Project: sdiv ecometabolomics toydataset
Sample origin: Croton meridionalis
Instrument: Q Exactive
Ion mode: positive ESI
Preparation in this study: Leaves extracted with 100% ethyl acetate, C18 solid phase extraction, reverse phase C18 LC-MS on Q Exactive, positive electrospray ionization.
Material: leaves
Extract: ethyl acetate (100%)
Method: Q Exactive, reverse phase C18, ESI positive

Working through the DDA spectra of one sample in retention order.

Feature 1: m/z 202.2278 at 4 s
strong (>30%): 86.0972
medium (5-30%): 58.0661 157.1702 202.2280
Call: The ion is C11H28N3+. Likely class: Organonitrogen compounds. Estimated probability 1.00.
Possible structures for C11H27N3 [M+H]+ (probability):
  2,6,10-Trimethyl-2,6,10-triazaundecane, CN(C)CCCN(C)CCCN(C)C 0.37
  none of these 0.63
Fragment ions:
  58.0661 = C3H8N+
  86.0972 = C5H12N+
  157.1702 = C9H21N2+
  202.2280 = C11H28N3+ precursor

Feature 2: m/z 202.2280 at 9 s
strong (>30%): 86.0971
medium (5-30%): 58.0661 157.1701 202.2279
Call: The ion is C11H28N3+. Likely class: Organonitrogen compounds. Estimated probability 1.00.
Possible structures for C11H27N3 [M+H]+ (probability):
  2,6,10-Trimethyl-2,6,10-triazaundecane, CN(C)CCCN(C)CCCN(C)C 0.37
  none of these 0.63
Fragment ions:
  58.0661 = C3H8N+
  86.0971 = C5H12N+
  157.1701 = C9H21N2+
  202.2279 = C11H28N3+ precursor

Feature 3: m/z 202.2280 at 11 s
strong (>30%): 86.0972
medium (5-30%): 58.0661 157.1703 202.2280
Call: The ion is C11H28N3+. Likely class: Organonitrogen compounds. Estimated probability 1.00.
Possible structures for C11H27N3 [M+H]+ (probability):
  2,6,10-Trimethyl-2,6,10-triazaundecane, CN(C)CCCN(C)CCCN(C)C 0.37
  none of these 0.63
Fragment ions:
  58.0661 = C3H8N+
  86.0972 = C5H12N+
  157.1703 = C9H21N2+
  202.2280 = C11H28N3+ precursor

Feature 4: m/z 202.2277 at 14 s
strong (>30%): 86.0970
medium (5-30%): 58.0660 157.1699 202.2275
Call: The ion is C11H28N3+. Estimated probability 1.00.
Possible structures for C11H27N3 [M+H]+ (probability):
  2,6,10-Trimethyl-2,6,10-triazaundecane, CN(C)CCCN(C)CCCN(C)C 0.37
  none of these 0.63
Fragment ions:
  58.0660 = C3H8N+
  86.0970 = C5H12N+
  157.1699 = C9H21N2+
  202.2275 = C11H28N3+ precursor

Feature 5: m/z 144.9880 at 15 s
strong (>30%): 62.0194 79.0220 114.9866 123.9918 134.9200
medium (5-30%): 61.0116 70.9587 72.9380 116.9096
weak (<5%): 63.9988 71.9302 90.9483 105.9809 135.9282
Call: Unknown.

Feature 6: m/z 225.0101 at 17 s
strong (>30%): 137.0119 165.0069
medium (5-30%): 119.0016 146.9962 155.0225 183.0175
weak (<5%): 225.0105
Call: Best ion formula, uncertain: C7H10KN2O2S+. Estimated probability 0.85.
Fragment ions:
  119.0016 = C4H4KN2+
  137.0119 = C4H6KN2O+
  146.9962 = C5H4KN2O+
  155.0225 = C4H8KN2O2+
  165.0069 = C5H6KN2O2+
  225.0105 = C7H10KN2O2S+ precursor

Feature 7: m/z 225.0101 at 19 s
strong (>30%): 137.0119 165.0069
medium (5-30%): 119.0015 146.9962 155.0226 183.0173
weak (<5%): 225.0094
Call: Best ion formula, uncertain: C7H10KN2O2S+. Estimated probability 0.85.
Fragment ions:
  119.0015 = C4H4KN2+
  137.0119 = C4H6KN2O+
  146.9962 = C5H4KN2O+
  155.0226 = C4H8KN2O2+
  165.0069 = C5H6KN2O2+
  225.0094 = C7H10KN2O2S+ precursor

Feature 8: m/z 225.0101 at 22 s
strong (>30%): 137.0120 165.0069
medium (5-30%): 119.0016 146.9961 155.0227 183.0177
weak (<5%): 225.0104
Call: Best ion formula, uncertain: C7H10KN2O2S+. Estimated probability 0.85.
Fragment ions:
  119.0016 = C4H4KN2+
  137.0120 = C4H6KN2O+
  146.9961 = C5H4KN2O+
  155.0227 = C4H8KN2O2+
  165.0069 = C5H6KN2O2+
  225.0104 = C7H10KN2O2S+ precursor

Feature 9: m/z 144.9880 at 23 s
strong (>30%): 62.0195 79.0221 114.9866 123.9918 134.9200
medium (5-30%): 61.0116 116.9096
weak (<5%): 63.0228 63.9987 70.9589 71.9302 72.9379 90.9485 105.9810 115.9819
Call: No annotation.

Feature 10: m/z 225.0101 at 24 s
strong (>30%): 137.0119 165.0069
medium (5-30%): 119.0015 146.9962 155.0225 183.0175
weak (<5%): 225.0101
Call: Best ion formula, uncertain: C7H10KN2O2S+. Estimated probability 0.85.
Fragment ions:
  119.0015 = C4H4KN2+
  137.0119 = C4H6KN2O+
  146.9962 = C5H4KN2O+
  155.0225 = C4H8KN2O2+
  165.0069 = C5H6KN2O2+
  225.0101 = C7H10KN2O2S+ precursor

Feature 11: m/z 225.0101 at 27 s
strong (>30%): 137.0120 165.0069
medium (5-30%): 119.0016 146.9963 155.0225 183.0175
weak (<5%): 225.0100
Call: Best ion formula, uncertain: C7H10KN2O2S+. Estimated probability 0.85.
Fragment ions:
  119.0016 = C4H4KN2+
  137.0120 = C4H6KN2O+
  146.9963 = C5H4KN2O+
  155.0225 = C4H8KN2O2+
  165.0069 = C5H6KN2O2+
  225.0100 = C7H10KN2O2S+ precursor

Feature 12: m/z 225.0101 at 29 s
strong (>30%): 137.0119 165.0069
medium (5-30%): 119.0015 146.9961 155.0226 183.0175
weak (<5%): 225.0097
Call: Best ion formula, uncertain: C7H10KN2O2S+. Estimated probability 0.85.
Fragment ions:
  119.0015 = C4H4KN2+
  137.0119 = C4H6KN2O+
  146.9961 = C5H4KN2O+
  155.0226 = C4H8KN2O2+
  165.0069 = C5H6KN2O2+
  225.0097 = C7H10KN2O2S+ precursor

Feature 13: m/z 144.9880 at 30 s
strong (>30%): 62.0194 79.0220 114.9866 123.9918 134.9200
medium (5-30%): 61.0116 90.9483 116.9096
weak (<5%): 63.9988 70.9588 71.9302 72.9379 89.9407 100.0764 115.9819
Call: Not annotated.

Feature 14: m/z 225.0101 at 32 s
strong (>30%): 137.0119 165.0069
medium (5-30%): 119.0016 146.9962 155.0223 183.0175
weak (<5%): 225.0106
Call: Best ion formula, uncertain: C7H10KN2O2S+. Estimated probability 0.85.
Fragment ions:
  119.0016 = C4H4KN2+
  137.0119 = C4H6KN2O+
  146.9962 = C5H4KN2O+
  155.0223 = C4H8KN2O2+
  165.0069 = C5H6KN2O2+
  225.0106 = C7H10KN2O2S+ precursor

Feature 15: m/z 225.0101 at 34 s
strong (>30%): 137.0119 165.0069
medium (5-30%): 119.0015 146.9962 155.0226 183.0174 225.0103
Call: Best ion formula, uncertain: C7H10KN2O2S+. Estimated probability 0.85.
Fragment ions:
  119.0015 = C4H4KN2+
  137.0119 = C4H6KN2O+
  146.9962 = C5H4KN2O+
  155.0226 = C4H8KN2O2+
  165.0069 = C5H6KN2O2+
  225.0103 = C7H10KN2O2S+ precursor

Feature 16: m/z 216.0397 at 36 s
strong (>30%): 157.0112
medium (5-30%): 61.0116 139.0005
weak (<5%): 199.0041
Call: Unknown.

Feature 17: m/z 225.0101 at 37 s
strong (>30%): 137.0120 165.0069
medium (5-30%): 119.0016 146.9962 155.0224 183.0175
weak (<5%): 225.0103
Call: Best ion formula, uncertain: C7H10KN2O2S+. Estimated probability 0.85.
Fragment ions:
  119.0016 = C4H4KN2+
  137.0120 = C4H6KN2O+
  146.9962 = C5H4KN2O+
  155.0224 = C4H8KN2O2+
  165.0069 = C5H6KN2O2+
  225.0103 = C7H10KN2O2S+ precursor

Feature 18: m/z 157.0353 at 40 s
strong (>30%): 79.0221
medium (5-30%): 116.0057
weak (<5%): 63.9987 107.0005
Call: The ion is C4H13O2S2+. Estimated probability 0.99.
Fragment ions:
  79.0221 = C2H7OS+

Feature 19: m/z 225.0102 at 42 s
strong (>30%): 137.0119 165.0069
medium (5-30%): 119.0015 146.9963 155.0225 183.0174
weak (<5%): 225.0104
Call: Best ion formula, uncertain: C7H10KN2O2S+. Estimated probability 0.85.
Fragment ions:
  119.0015 = C4H4KN2+
  137.0119 = C4H6KN2O+
  146.9963 = C5H4KN2O+
  155.0225 = C4H8KN2O2+
  165.0069 = C5H6KN2O2+
  225.0104 = C7H10KN2O2S+ precursor

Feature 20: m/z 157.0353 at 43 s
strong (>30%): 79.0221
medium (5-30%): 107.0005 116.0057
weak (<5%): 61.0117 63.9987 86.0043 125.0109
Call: The ion is C4H13O2S2+. Estimated probability 0.99.
Fragment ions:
  79.0221 = C2H7OS+

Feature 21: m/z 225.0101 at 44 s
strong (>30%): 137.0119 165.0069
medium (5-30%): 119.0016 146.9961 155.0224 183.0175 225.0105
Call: Best ion formula, uncertain: C7H10KN2O2S+. Estimated probability 0.85.
Fragment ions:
  119.0016 = C4H4KN2+
  137.0119 = C4H6KN2O+
  146.9961 = C5H4KN2O+
  155.0224 = C4H8KN2O2+
  165.0069 = C5H6KN2O2+
  225.0105 = C7H10KN2O2S+ precursor

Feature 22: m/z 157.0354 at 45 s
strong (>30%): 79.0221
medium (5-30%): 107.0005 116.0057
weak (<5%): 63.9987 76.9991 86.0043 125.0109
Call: The ion is C4H13O2S2+. Estimated probability 0.99.
Fragment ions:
  79.0221 = C2H7OS+

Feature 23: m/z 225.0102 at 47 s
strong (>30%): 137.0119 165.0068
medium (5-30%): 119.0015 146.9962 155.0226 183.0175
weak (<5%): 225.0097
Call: Best ion formula, uncertain: C7H10KN2O2S+. Estimated probability 0.85.
Fragment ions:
  119.0015 = C4H4KN2+
  137.0119 = C4H6KN2O+
  146.9962 = C5H4KN2O+
  155.0226 = C4H8KN2O2+
  165.0068 = C5H6KN2O2+
  225.0097 = C7H10KN2O2S+ precursor

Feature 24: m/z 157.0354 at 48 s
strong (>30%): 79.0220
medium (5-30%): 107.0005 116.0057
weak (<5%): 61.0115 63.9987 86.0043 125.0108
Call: The ion is C4H13O2S2+. Estimated probability 0.99.
Fragment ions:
  79.0220 = C2H7OS+

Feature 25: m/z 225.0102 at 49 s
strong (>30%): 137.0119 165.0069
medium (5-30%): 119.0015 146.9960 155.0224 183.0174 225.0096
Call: Best ion formula, uncertain: C7H10KN2O2S+. Estimated probability 0.85.
Fragment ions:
  119.0015 = C4H4KN2+
  137.0119 = C4H6KN2O+
  146.9960 = C5H4KN2O+
  155.0224 = C4H8KN2O2+
  165.0069 = C5H6KN2O2+
  225.0096 = C7H10KN2O2S+ precursor
